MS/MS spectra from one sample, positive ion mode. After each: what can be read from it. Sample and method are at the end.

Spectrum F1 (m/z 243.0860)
57.070|4
59.049|4 [C3H7O+ (loss of C8H8O5)]
71.085|4
81.070|4
91.054|4 [C7H7+ (loss of C4H8O6)]
95.049|38 [C6H7O+ (loss of C5H8O5)]
109.065|3
119.049|7 [C8H7O+ (loss of C3H8O5)]
123.044|21 [C7H7O2+ (loss of C4H8O4)]
135.044|4
137.060|7 [C8H9O2+ (loss of C3H6O4)]
139.039|4 [C7H7O3+ (loss of C4H8O3)]
140.046|6
147.044|7 [C9H7O2+ (loss of C2H8O4)]
151.039|100 [C8H7O3+ (loss of C3H8O3)]
152.042|5
155.071|16 [C8H11O3+ (loss of C3H4O3)]
165.054|94 [C9H9O3+ (loss of C2H6O3)]
166.058|4
175.817|3
179.071|5
181.050|7 [C9H9O4+ (loss of C2H6O2)]
181.085|76 [C10H13O3+ (loss of CH2O3)]
182.089|5
183.066|6
193.050|18 [C10H9O4+ (loss of CH6O2)]
195.101|5
196.069|3
197.061|4
207.066|7 [C11H11O4+ (loss of 2 H2O)]
211.060|21 [C10H11O5+ (loss of CH4O)]
222.144|3
225.054|4
Call: Likely formula C11H14O6 ([M+H]+, ion C11H15O6+). RT 479 s.

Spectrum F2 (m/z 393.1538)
73.028|19 [C3H5O2+]
93.033|4 [C6H5O+]
110.036|5
125.060|93 [C7H9O2+]
137.060|12 [C8H9O2+]
147.044|5 [C9H7O2+]
149.023|8 [C8H5O3+]
149.059|5 [C9H9O2+]
151.039|100 [C8H7O3+]
151.075|4 [C9H11O2+]
152.042|4
179.070|74 [C10H11O3+]
180.073|4
195.065|5 [C10H11O4+ (loss of C10H14O4)]
197.081|56 [C10H13O4+ (loss of C10H12O4)]
Call: The ion is C20H25O8+. Likely class: Organooxygen compounds. RT 479 s.

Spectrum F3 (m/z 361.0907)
50.067|5
73.065|11 [C4H9O+]
89.059|6 [C4H9O2+]
121.065|84 [C8H9O+]
122.068|10
135.102|12
137.059|43 [C8H9O2+]
147.043|9 [C9H7O2+]
151.075|8 [C9H11O2+]
153.018|9 [C7H5O4+]
161.060|8 [C10H9O2+]
163.075|30 [C10H11O2+ (loss of C8H6O6)]
167.070|100 [C9H11O3+ (loss of C9H6O5)]
177.055|8 [C10H9O3+ (loss of C8H8O5)]
179.033|12 [C9H7O4+ (loss of C9H10O4)]
181.049|8 [C9H9O4+ (loss of C9H8O4)]
181.086|37 [C10H13O3+ (loss of C8H4O5)]
189.091|7 [C12H13O2+ (loss of C6H4O6)]
191.033|7 [C10H7O4+ (loss of C8H10O4)]
207.028|65 [C10H7O5+ (loss of C8H10O3)]
209.044|56 [C10H9O5+ (loss of C8H8O3)]
210.047|9
265.050|12 [C16H9O4+ (loss of C2H8O4)]
283.060|14 [C16H11O5+ (loss of C2H6O3)]
311.054|60 [C17H11O6+ (loss of CH6O2)]
343.080|12 [C18H15O7+ (loss of H2O)]
Call: Tentative composition C18H17O8+. RT 479 s.

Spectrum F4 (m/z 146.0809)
57.034|5 [C3H5O+ (loss of C3H7NO2)]
64.927|3
73.065|6 [C4H9O+ (loss of C2H3NO2)]
75.026|4
81.070|5
82.065|16 [C5H8N+ (loss of CH2O2 + H2O)]
85.028|6 [C4H5O2+ (loss of C2H7NO)]
91.054|15
100.075|98 [C5H10NO+ (loss of CH2O2)]
101.060|5 [C5H9O2+ (loss of CH3NO)]
102.036|5
103.955|14
104.008|13
105.954|35
119.049|6
119.085|4
122.019|12
123.964|5
124.015|13
128.071|3
128.950|5
146.081|100 [C6H12NO3+ precursor]
Call: Likely formula C6H11NO3 ([M+H]+, ion C6H12NO3+). Likely class: Carboxylic acids and derivatives. RT 480 s.
Chance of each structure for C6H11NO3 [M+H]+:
  CN1CC(O)CC1C(=O)O: 0.05
  O=C(O)C1CCC(O)CN1: 0.05
  O=C(O)C1CC(O)CCN1: 0.03
  none of these: 0.87

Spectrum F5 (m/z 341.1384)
137.059|100 [C8H9O2+]
138.063|4
151.977|4
153.018|20 [C7H5O4+ (loss of C13H16O)]
161.060|6 [C10H9O2+ (loss of C10H12O3)]
167.070|5 [C9H11O3+ (loss of C11H10O2)]
175.075|19 [C11H11O2+ (loss of C9H10O3)]
181.049|37 [C9H9O4+ (loss of C11H12O)]
182.053|6
187.075|27 [C12H11O2+ (loss of C8H10O3)]
189.091|6 [C12H13O2+ (loss of C8H8O3)]
190.095|4
199.075|7 [C13H11O2+ (loss of C7H10O3)]
209.044|6 [C10H9O5+ (loss of C10H12)]
216.965|3
217.085|7 [C13H13O3+ (loss of C7H8O2)]
231.081|5
251.106|13 [C17H15O2+ (loss of C3H6O3)]
263.107|5 [C18H15O2+ (loss of C2H6O3)]
279.101|14 [C18H15O3+ (loss of C2H6O2)]
280.108|4
291.101|31 [C19H15O3+ (loss of CH6O2)]
292.107|5
296.106|5
308.103|4
311.127|5 [C19H19O4+ (loss of CH2O)]
323.128|6 [C20H19O4+ (loss of H2O)]
Call: The ion is C20H21O5+. RT 481 s.

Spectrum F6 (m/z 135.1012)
73.065|100 [C4H9O+ (loss of C2H6O2)]
74.068|4
89.060|22 [C4H9O2+ (loss of C2H6O)]
118.032|5
Call: The ion is C6H15O3+. RT 481 s.

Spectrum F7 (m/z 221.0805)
79.947|2
87.044|4 [C4H7O2+ (loss of C8H6O2)]
105.070|15 [C8H9+ (loss of C4H4O4)]
106.097|2
111.968|3
115.054|4 [C9H7+ (loss of C3H6O4)]
123.924|2
131.049|3 [C9H7O+ (loss of C3H6O3)]
133.064|23 [C9H9O+ (loss of C3H4O3)]
143.049|4 [C10H7O+ (loss of C2H6O3)]
147.044|3 [C9H7O2+ (loss of C3H6O2)]
151.038|8 [C8H7O3+ (loss of C4H6O)]
161.059|28 [C10H9O2+ (loss of C2H4O2)]
175.039|3 [C10H7O3+ (loss of C2H6O)]
175.076|3 [C11H11O2+ (loss of CH2O2)]
177.091|4 [C11H13O2+ (loss of CO2)]
180.065|11
189.054|9 [C11H9O3+ (loss of CH4O)]
191.070|2 [C11H11O3+ (loss of CH2O)]
193.049|3 [C10H9O4+ (loss of C2H4)]
193.086|8 [C11H13O3+ (loss of CO)]
203.071|3 [C12H11O3+ (loss of H2O)]
221.081|100 [C12H13O4+ precursor]
Call: The ion is C12H13O4+. RT 483 s.

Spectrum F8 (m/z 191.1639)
57.070|20 [C4H9+ (loss of C6H14O3)]
59.049|100 [C3H7O+ (loss of C7H16O2)]
73.065|5 [C4H9O+ (loss of C6H14O2)]
101.060|8 [C5H9O2+ (loss of C5H14O)]
105.963|19
131.049|6
149.023|9
149.953|7
163.075|4
174.055|6
Call: Likely formula C10H22O3 ([M+H]+, ion C10H23O3+). RT 484 s.
Chance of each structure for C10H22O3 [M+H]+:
  1-(1-butoxypropan-2-yloxy)propan-2-ol, CCCCOCC(C)OCC(C)O: 0.20
  2-(2-butoxypropoxy)propan-1-ol, CCCCOC(C)COC(C)CO: 0.04
  none of these: 0.76

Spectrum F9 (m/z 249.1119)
118.078|24 [C9H10+•]
129.069|3
131.086|6 [C10H11+ (loss of C4H6O4)]
133.065|4
133.101|4
159.080|13 [C11H11O+ (loss of C3H6O3)]
160.125|6
161.096|100 [C11H13O+ (loss of C3H4O3)]
162.100|3
176.119|5
187.075|10 [C12H11O2+ (loss of C2H6O2)]
189.091|5 [C12H13O2+ (loss of C2H4O2)]
204.078|4
209.044|48
231.102|5 [C14H15O3+ (loss of H2O)]
249.112|33 [C14H17O4+ precursor]
Call: The ion is C14H17O4+. RT 485 s.
Chance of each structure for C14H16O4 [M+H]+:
  COC(=O)C1(C)CCc2cc(OC)ccc2C1=O: 0.12
  none of these: 0.88

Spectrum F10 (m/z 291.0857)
123.044|42 [C7H7O2+ (loss of C8H8O4)]
139.039|100 [C7H7O3+ (loss of C8H8O3)]
147.044|22 [C9H7O2+ (loss of C6H8O4)]
157.084|7
161.060|4 [C10H9O2+ (loss of C5H6O4)]
165.054|9 [C9H9O3+ (loss of C6H6O3)]
207.065|7 [C11H11O4+ (loss of C4H4O2)]
Call: Neutral formula C15H14O6 ([M+H]+); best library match epicatechin, SMILES C1c2c(O)cc(O)cc2OC(c2ccc(O)c(O)c2)C1O. Could also be 3`,4,4`,5,7-Pentahydroxyflavan (Oc1cc(O)c2c(c1)OC(c1ccc(O)c(O)c1)CC2O). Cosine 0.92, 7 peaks. RT 486 s.

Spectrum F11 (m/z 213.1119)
107.049|40 [C7H7O+ (loss of C4H10O3)]
135.080|19 [C9H11O+ (loss of C2H6O3)]
163.075|31 [C10H11O2+ (loss of CH6O2)]
167.070|100 [C9H11O3+ (loss of C2H6O)]
168.073|7
180.078|3
195.101|18 [C11H15O3+ (loss of H2O)]
Call: The ion is C11H17O4+. Likely class: Phenols. RT 486 s.

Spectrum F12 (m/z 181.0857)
56.965|11
79.054|9 [C6H7+ (loss of C4H6O3)]
89.059|9 [C4H9O2+ (loss of C6H4O)]
91.054|4 [C7H7+ (loss of C3H6O3)]
93.070|11 [C7H9+ (loss of C3H4O3)]
95.973|13
96.972|10
98.961|6
103.054|6 [C8H7+ (loss of C2H6O3)]
105.033|19 [C7H5O+ (loss of C3H8O2)]
106.065|9
107.049|41 [C7H7O+ (loss of C3H6O2)]
107.085|12 [C8H11+ (loss of C2H2O3)]
111.968|32
112.966|4
121.028|4 [C7H5O2+ (loss of C3H8O)]
121.065|22 [C8H9O+ (loss of C2H4O2)]
121.101|14
123.044|9 [C7H7O2+ (loss of C3H6O)]
125.059|4 [C7H9O2+ (loss of C3H4O)]
131.048|4 [C9H7O+ (loss of CH6O2)]
135.043|4 [C8H7O2+ (loss of C2H6O)]
135.080|36 [C9H11O+ (loss of CH2O2)]
137.059|23 [C8H9O2+ (loss of C2H4O)]
138.054|4
139.963|8
139.988|4
140.951|10
140.961|9
148.052|11 [C9H8O2+•]
149.059|22 [C9H9O2+ (loss of CH4O)]
153.054|11 [C8H9O3+ (loss of C2H4)]
163.038|4
163.075|19 [C10H11O2+ (loss of H2O)]
163.111|6
181.085|100 [C10H13O3+ precursor]
Call: The ion is C10H13O3+. RT 486 s.

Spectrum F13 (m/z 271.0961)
91.054|14 [C7H7+ (loss of C9H8O4)]
119.049|18 [C8H7O+ (loss of C8H8O3)]
121.065|9 [C8H9O+ (loss of C8H6O3)]
137.060|17 [C8H9O2+ (loss of C8H6O2)]
141.070|3
149.060|9 [C9H9O2+ (loss of C7H6O2)]
153.069|14 [C12H9+ (loss of C4H6O4)]
155.085|15 [C12H11+ (loss of C4H4O4)]
165.070|71 [C13H9+ (loss of C3H6O4)]
181.064|11 [C13H9O+ (loss of C3H6O3)]
183.080|84 [C13H11O+ (loss of C3H4O3)]
184.084|6
193.064|36 [C14H9O+ (loss of C2H6O3)]
207.044|8
210.067|8
211.075|100 [C14H11O2+ (loss of C2H4O2)]
212.082|15
221.059|30 [C15H9O2+ (loss of CH6O2)]
225.091|13 [C15H13O2+ (loss of CH2O2)]
228.078|11 [C14H12O3+•]
239.070|17 [C15H11O3+ (loss of CH4O)]
242.094|12 [C15H14O3+•]
243.101|13 [C15H15O3+ (loss of CO)]
271.096|61 [C16H15O4+ precursor]
Call: The ion is C16H15O4+. May be an in-source fragment. RT 487 s.

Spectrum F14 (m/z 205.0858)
57.070|6 [C4H9+ (loss of C8H4O3)]
69.034|18 [C4H5O+ (loss of C8H8O2)]
81.033|14 [C5H5O+ (loss of C7H8O2)]
85.028|20 [C4H5O2+ (loss of C8H8O)]
87.044|6 [C4H7O2+ (loss of C8H6O)]
97.028|5 [C5H5O2+ (loss of C7H8O)]
99.044|5 [C5H7O2+ (loss of C7H6O)]
109.028|11 [C6H5O2+ (loss of C6H8O)]
109.101|3
117.070|7 [C9H9+ (loss of C3H4O3)]
127.039|6 [C6H7O3+ (loss of C6H6)]
128.950|3
145.017|3
145.065|38 [C10H9O+ (loss of C2H4O2)]
145.930|11
149.023|100 [C8H5O3+ (loss of C4H8)]
150.026|3
160.053|4
163.939|5
173.060|10 [C11H9O2+ (loss of CH4O)]
175.075|36 [C11H11O2+ (loss of CH2O)]
187.075|17 [C12H11O2+ (loss of H2O)]
205.086|13 [C12H13O3+ precursor]
Call: The ion is C12H13O3+. RT 487 s.

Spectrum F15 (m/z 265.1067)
61.901|5
71.031|5
76.898|5
91.902|5
101.059|6 [C5H9O2+ (loss of C9H8O3)]
102.891|5
117.070|23 [C9H9+ (loss of C5H8O5)]
131.049|7 [C9H7O+ (loss of C5H10O4)]
137.059|8 [C8H9O2+ (loss of C6H8O3)]
141.188|6
145.065|99 [C10H9O+ (loss of C4H8O4)]
148.002|5
151.075|8 [C9H11O2+ (loss of C5H6O3)]
153.083|6
159.080|12 [C11H11O+ (loss of C3H6O4)]
161.060|8 [C10H9O2+ (loss of C4H8O3)]
167.071|8 [C9H11O3+ (loss of C5H6O2)]
173.059|100 [C11H9O2+ (loss of C3H8O3)]
174.062|7
177.091|57 [C11H13O2+ (loss of C3H4O3)]
187.075|12 [C12H11O2+ (loss of C2H6O3)]
187.896|7
190.062|51 [C11H10O3+•]
191.069|10 [C11H11O3+ (loss of C3H6O2)]
203.069|13 [C12H11O3+ (loss of C2H6O2)]
205.049|6 [C11H9O4+ (loss of C3H8O)]
205.086|64 [C12H13O3+ (loss of C2H4O2)]
213.112|10
217.086|74 [C13H13O3+ (loss of CH4O2)]
Call: The ion is C14H17O5+. RT 487 s.

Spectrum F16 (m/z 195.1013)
72.937|10
79.054|7 [C6H7+ (loss of C5H8O3)]
81.034|22 [C5H5O+ (loss of C6H10O2)]
85.945|5
89.060|29
91.054|4 [C7H7+ (loss of C4H8O3)]
95.085|5 [C7H11+ (loss of C4H4O3)]
107.049|52 [C7H7O+ (loss of C4H8O2)]
107.086|5 [C8H11+ (loss of C3H4O3)]
108.961|4
109.028|4 [C6H5O2+ (loss of C5H10O)]
109.958|14
113.940|12
113.964|66
119.086|5 [C9H11+ (loss of C2H4O3)]
121.064|10 [C8H9O+ (loss of C3H6O2)]
121.101|9 [C9H13+ (loss of C2H2O3)]
126.972|4
133.086|9
134.068|4
135.044|18 [C8H7O2+ (loss of C3H8O)]
135.080|21 [C9H11O+ (loss of C2H4O2)]
148.076|11
149.060|14 [C9H9O2+ (loss of C2H6O)]
151.039|4 [C8H7O3+ (loss of C3H8)]
153.054|5 [C8H9O3+ (loss of C3H6)]
153.948|4
154.967|6
162.063|9
163.039|16
163.075|100 [C10H11O2+ (loss of CH4O)]
167.070|30 [C9H11O3+ (loss of C2H4)]
177.055|11
177.091|24 [C11H13O2+ (loss of H2O)]
177.164|10
195.102|30 [C11H15O3+ precursor]
Call: The ion is C11H15O3+. May be an in-source fragment. RT 489 s.

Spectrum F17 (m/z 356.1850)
118.077|3
137.059|4
161.096|14
176.119|6
177.055|4
177.091|7
249.184|15
279.102|4 [C18H15O3+ (loss of C3H11NO)]
294.124|100 [C19H18O3+•]
295.096|5
295.128|10
310.119|52 [C19H18O4+•]
311.123|5
325.143|27 [C20H21O4+ (loss of CH5N)]
326.146|3
Call: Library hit: Glaucine; C21H25NO4; [M+H]+; COc1cc2c(cc1OC)-c1c(OC)c(OC)cc3c1C(C2)N(C)CC3. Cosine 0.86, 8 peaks. RT 490 s.

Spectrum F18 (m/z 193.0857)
59.049|6 [C3H7O+ (loss of C8H6O2)]
105.070|44 [C8H9+ (loss of C3H4O3)]
107.960|7
115.054|10 [C9H7+ (loss of C2H6O3)]
133.065|86 [C9H9O+ (loss of C2H4O2)]
134.068|4
148.076|4
151.039|6 [C8H7O3+ (loss of C3H6)]
161.059|100 [C10H9O2+ (loss of CH4O)]
162.062|5
193.086|16 [C11H13O3+ precursor]
Call: The ion is C11H13O3+. Likely class: Phenols. RT 490 s.

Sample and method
The study covers: Bacteria, Fungi
Mass spectrometer: Q Exactive Plus
Material: wood shavings extract
Method: reverse phase LC-MS/MS, Q Exactive Plus
Extract: 50% methanol soak
Project: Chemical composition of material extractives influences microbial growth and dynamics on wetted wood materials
